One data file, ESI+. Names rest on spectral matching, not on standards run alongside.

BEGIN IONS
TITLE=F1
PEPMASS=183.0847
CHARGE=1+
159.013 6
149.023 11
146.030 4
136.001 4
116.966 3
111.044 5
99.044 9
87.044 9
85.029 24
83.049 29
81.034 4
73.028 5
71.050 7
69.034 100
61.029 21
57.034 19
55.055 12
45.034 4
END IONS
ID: C6H14O6, [M+H]+: Mannitol or an isomer (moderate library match). OCC(O)C(O)C(O)C(O)CO. Class: Organooxygen compounds. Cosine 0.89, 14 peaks. Retention 0.8 min.
Assigned peaks: 111.044 = C6H7O2+ (loss of H8O4); 99.044 = C5H7O2+ (loss of CH8O4); 87.044 = C4H7O2+ (loss of C2H8O4); 85.029 = C4H5O2+ (loss of C2H10O4); 83.049 = C5H7O+; 81.034 = C5H5O+; 73.028 = C3H5O2+; 71.050 = C4H7O+; 69.034 = C4H5O+; 61.029 = C2H5O2+; 57.034 = C3H5O+; 55.055 = C4H7+

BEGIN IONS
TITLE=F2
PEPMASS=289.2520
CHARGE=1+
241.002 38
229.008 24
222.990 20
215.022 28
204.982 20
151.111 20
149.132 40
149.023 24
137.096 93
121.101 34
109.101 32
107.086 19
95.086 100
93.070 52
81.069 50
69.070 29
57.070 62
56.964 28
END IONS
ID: The ion is C20H33O+. Confidence 0.99. Retention 8.4 min.
Assigned peaks: 151.111 = C10H15O+; 149.132 = C11H17+; 137.096 = C9H13O+; 121.101 = C9H13+; 109.101 = C8H13+; 107.086 = C8H11+; 95.086 = C7H11+; 93.070 = C7H9+; 81.069 = C6H9+; 69.070 = C5H9+; 57.070 = C4H9+

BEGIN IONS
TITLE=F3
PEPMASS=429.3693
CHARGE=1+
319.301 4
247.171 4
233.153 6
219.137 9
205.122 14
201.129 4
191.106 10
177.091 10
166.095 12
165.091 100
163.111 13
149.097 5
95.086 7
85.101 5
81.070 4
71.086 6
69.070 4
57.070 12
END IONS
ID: The ion is C29H49O2+. Confidence 0.99. Retention 11.6 min.
Candidates, with the chance of each: Cc1c(C)c2c(c(C)c1O)C=CC(C)(CCCC(C)CCCC(C)CCCC(C)C)O2 as [M+H]+ 12%; Tocopherylquinone, CC1=C(C)C(=O)C(CCC(C)(O)CCCC(C)CCCC(C)CCCC(C)C)=C(C)C1=O as [M+H-H2O]+ 9%; Cc1c(C)c2c(c(C)c1O)CCC(C)(CCCC(C)CCCC(C)CCCC(C)(C)O)O2 as [M+H-H2O]+ 4%; 13-hydroxy-alpha-tocopherol, Cc1c(C)c2c(c(C)c1O)CCC(C)(CCCC(C)CCCC(C)CCCC(C)CO)O2 as [M+H-H2O]+ 3%; none of these 72%
Assigned peaks: 319.301 = C22H39O+; 233.153 = C15H21O2+; 219.137 = C14H19O2+; 205.122 = C13H17O2+; 201.129 = C14H17O+; 191.106 = C12H15O2+; 177.091 = C11H13O2+; 165.091 = C10H13O2+; 163.111 = C11H15O+; 149.097 = C10H13O+; 95.086 = C7H11+; 85.101 = C6H13+; 81.070 = C6H9+; 71.086 = C5H11+; 57.070 = C4H9+

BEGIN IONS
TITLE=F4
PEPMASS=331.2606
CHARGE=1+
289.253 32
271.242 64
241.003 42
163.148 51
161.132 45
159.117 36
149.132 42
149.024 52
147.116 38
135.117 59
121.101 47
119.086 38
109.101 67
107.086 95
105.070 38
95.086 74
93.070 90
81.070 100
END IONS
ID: Likely formula C22H34O2 ([M+H]+, ion C22H35O2+). Confidence 0.81. Retention 9.0 min.
Assigned peaks: 289.253 = C20H33O+ (loss of C2H2O); 271.242 = C20H31+ (loss of C2H4O2); 163.148 = C12H19+; 161.132 = C12H17+; 159.117 = C12H15+; 149.132 = C11H17+; 147.116 = C11H15+; 135.117 = C10H15+; 121.101 = C9H13+; 119.086 = C9H11+; 109.101 = C8H13+; 107.086 = C8H11+; 105.070 = C8H9+; 95.086 = C7H11+; 93.070 = C7H9+; 81.070 = C6H9+

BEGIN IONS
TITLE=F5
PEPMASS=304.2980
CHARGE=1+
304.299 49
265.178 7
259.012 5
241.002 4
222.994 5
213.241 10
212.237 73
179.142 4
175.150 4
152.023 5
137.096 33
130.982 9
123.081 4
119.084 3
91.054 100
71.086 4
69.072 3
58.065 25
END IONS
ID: The ion is C21H38N+. Likely class: Benzene and substituted derivatives. Confidence 1.00. Retention 8.1 min.
Assigned peaks: 304.299 = precursor; 212.237 = C14H30N+ (loss of C7H8); 91.054 = C7H7+; 58.065 = C3H8N+

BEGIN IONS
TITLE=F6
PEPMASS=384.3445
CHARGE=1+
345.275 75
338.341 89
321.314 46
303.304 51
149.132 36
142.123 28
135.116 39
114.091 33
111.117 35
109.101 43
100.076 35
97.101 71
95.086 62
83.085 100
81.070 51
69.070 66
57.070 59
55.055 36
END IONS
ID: Likely formula C23H45NO3 ([M+H]+, ion C23H46NO3+). Confidence 0.93. Retention 10.2 min.
Candidates for C23H45NO3 [M+H]+, with the chance of each: 23-amino-23-oxotricosanoic acid, NC(=O)CCCCCCCCCCCCCCCCCCCCCC(=O)O 14%; none of these 86%
Assigned peaks: 338.341 = C22H44NO+ (loss of CH2O2); 321.314 = C22H41O+ (loss of CH5NO2); 303.304 = C22H39+ (loss of CH7NO3); 149.132 = C11H17+; 142.123 = C8H16NO+; 135.116 = C10H15+; 114.091 = C6H12NO+; 111.117 = C8H15+; 109.101 = C8H13+; 100.076 = C5H10NO+; 97.101 = C7H13+; 95.086 = C7H11+; 83.085 = C6H11+; 81.070 = C6H9+; 69.070 = C5H9+; 57.070 = C4H9+; 55.055 = C4H7+

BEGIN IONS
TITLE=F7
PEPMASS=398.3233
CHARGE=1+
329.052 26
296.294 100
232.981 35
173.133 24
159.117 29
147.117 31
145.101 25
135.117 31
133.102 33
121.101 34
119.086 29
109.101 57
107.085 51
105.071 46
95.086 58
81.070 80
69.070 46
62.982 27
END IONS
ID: The ion is C23H44NO4+. Confidence 0.98. Retention 8.5 min.
Assigned peaks: 296.294 = C19H38NO+; 173.133 = C13H17+; 159.117 = C12H15+; 147.117 = C11H15+; 145.101 = C11H13+; 135.117 = C10H15+; 133.102 = C10H13+; 121.101 = C9H13+; 119.086 = C9H11+; 109.101 = C8H13+; 107.085 = C8H11+; 105.071 = C8H9+; 95.086 = C7H11+; 81.070 = C6H9+; 69.070 = C5H9+

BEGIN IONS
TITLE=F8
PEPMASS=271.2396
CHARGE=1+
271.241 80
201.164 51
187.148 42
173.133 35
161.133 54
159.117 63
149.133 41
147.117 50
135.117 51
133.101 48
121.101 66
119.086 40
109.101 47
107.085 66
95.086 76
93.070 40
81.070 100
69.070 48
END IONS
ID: The ion is C20H31+. Confidence 1.00. Retention 8.3 min.
Assigned peaks: 271.241 = precursor; 201.164 = C15H21+ (loss of C5H10); 187.148 = C14H19+ (loss of C6H12); 173.133 = C13H17+ (loss of C7H14); 161.133 = C12H17+; 159.117 = C12H15+; 149.133 = C11H17+; 147.117 = C11H15+; 135.117 = C10H15+; 133.101 = C10H13+; 121.101 = C9H13+; 119.086 = C9H11+; 109.101 = C8H13+; 107.085 = C8H11+; 95.086 = C7H11+; 93.070 = C7H9+; 81.070 = C6H9+; 69.070 = C5H9+

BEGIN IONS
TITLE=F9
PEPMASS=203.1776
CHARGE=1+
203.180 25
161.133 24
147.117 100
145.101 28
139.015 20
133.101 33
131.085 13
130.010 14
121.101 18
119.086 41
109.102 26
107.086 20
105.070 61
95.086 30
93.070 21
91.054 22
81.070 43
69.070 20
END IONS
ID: The ion is C15H23+. Confidence 1.00. Retention 8.6 min.
Assigned peaks: 203.180 = precursor; 161.133 = C12H17+ (loss of C3H6); 147.117 = C11H15+ (loss of C4H8); 145.101 = C11H13+ (loss of C4H10); 133.101 = C10H13+ (loss of C5H10); 131.085 = C10H11+ (loss of C5H12); 121.101 = C9H13+ (loss of C6H10); 119.086 = C9H11+ (loss of C6H12); 109.102 = C8H13+ (loss of C7H10); 107.086 = C8H11+ (loss of C7H12); 105.070 = C8H9+ (loss of C7H14); 95.086 = C7H11+; 93.070 = C7H9+; 91.054 = C7H7+; 81.070 = C6H9+; 69.070 = C5H9+

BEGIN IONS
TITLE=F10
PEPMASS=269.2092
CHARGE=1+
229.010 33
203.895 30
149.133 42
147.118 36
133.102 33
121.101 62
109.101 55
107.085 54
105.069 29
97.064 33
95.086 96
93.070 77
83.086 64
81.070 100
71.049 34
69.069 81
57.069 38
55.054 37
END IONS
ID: The ion is C16H29O3+. Confidence 0.97. Retention 7.4 min.
Candidates for C16H28O3 [M+H]+, with the chance of each: oxacycloheptadecane-2,13-dione, O=C1CCCCCCCCCCC(=O)OCCCC1 18%; oxacycloheptadecane-2,14-dione, O=C1CCCCCCCCCCCC(=O)OCCC1 11%; none of these 71%
Assigned peaks: 149.133 = C11H17+; 147.118 = C11H15+; 133.102 = C10H13+; 121.101 = C9H13+; 109.101 = C8H13+; 107.085 = C8H11+; 105.069 = C8H9+; 97.064 = C6H9O+; 95.086 = C7H11+; 93.070 = C7H9+; 83.086 = C6H11+; 81.070 = C6H9+; 71.049 = C4H7O+; 69.069 = C5H9+; 57.069 = C4H9+; 55.054 = C4H7+

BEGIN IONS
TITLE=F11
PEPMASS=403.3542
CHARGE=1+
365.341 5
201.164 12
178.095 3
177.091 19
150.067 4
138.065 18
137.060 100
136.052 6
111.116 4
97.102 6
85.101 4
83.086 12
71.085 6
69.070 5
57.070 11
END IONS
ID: C27H46O2, seen as [M+H]+. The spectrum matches delta-Tocopherol, Cc1cc(O)cc2c1OC(C)(CCCC(C)CCCC(C)CCCC(C)C)CC2 (MSI level 2). Chain isomers are possible. Retention 11.2 min.
Assigned peaks: 177.091 = C11H13O2+; 137.060 = C8H9O2+; 97.102 = C7H13+; 85.101 = C6H13+; 83.086 = C6H11+; 71.085 = C5H11+; 69.070 = C5H9+; 57.070 = C4H9+

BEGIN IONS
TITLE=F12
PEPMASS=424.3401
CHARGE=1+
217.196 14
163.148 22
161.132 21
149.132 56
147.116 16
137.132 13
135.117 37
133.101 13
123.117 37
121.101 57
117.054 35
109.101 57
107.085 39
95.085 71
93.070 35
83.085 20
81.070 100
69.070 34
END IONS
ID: The ion is C25H46NO4+. Likely class: Prenol lipids. Confidence 1.00. Retention 10.1 min.
Assigned peaks: 217.196 = C16H25+; 163.148 = C12H19+; 161.132 = C12H17+; 149.132 = C11H17+; 147.116 = C11H15+; 137.132 = C10H17+; 135.117 = C10H15+; 133.101 = C10H13+; 123.117 = C9H15+; 121.101 = C9H13+; 117.054 = C5H9O3+; 109.101 = C8H13+; 107.085 = C8H11+; 95.085 = C7H11+; 93.070 = C7H9+; 83.085 = C6H11+; 81.070 = C6H9+; 69.070 = C5H9+

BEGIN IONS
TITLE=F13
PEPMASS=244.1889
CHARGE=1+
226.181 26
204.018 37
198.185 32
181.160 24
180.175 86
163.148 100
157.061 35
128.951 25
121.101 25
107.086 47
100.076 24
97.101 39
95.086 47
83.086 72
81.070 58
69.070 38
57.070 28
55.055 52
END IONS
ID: Likely formula C13H25NO3 ([M+H]+, ion C13H26NO3+). Confidence 0.94. Retention 6.9 min.
Candidates for C13H25NO3 [M+H]+, with the chance of each: 13-amino-13-oxotridecanoic acid, NC(=O)CCCCCCCCCCCC(=O)O (in silico) 19%; none of these 81%
Assigned peaks: 226.181 = C13H24NO2+ (loss of H2O); 198.185 = C12H24NO+ (loss of CH2O2); 181.160 = C12H21O+ (loss of CH5NO2); 180.175 = C12H22N+ (loss of CH2O2 + H2O); 163.148 = C12H19+ (loss of CH7NO3); 121.101 = C9H13+; 107.086 = C8H11+; 100.076 = C5H10NO+; 97.101 = C7H13+; 95.086 = C7H11+; 83.086 = C6H11+; 81.070 = C6H9+; 69.070 = C5H9+; 57.070 = C4H9+; 55.055 = C4H7+

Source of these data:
Organism or sample type: Taonia atomaria
Mass spectrometer: LCMS-qTOF
Preparation in this study: Algal surface extracted for 5 seconds with methanol; analysed by LC-qTOF mass spectrometry.
This injection: extract: methanol, 5 s surface rinse; material: algal surface extract
Title: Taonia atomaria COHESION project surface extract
Keywords: Seaweed, Surface, Brown algae, Surface metabolites
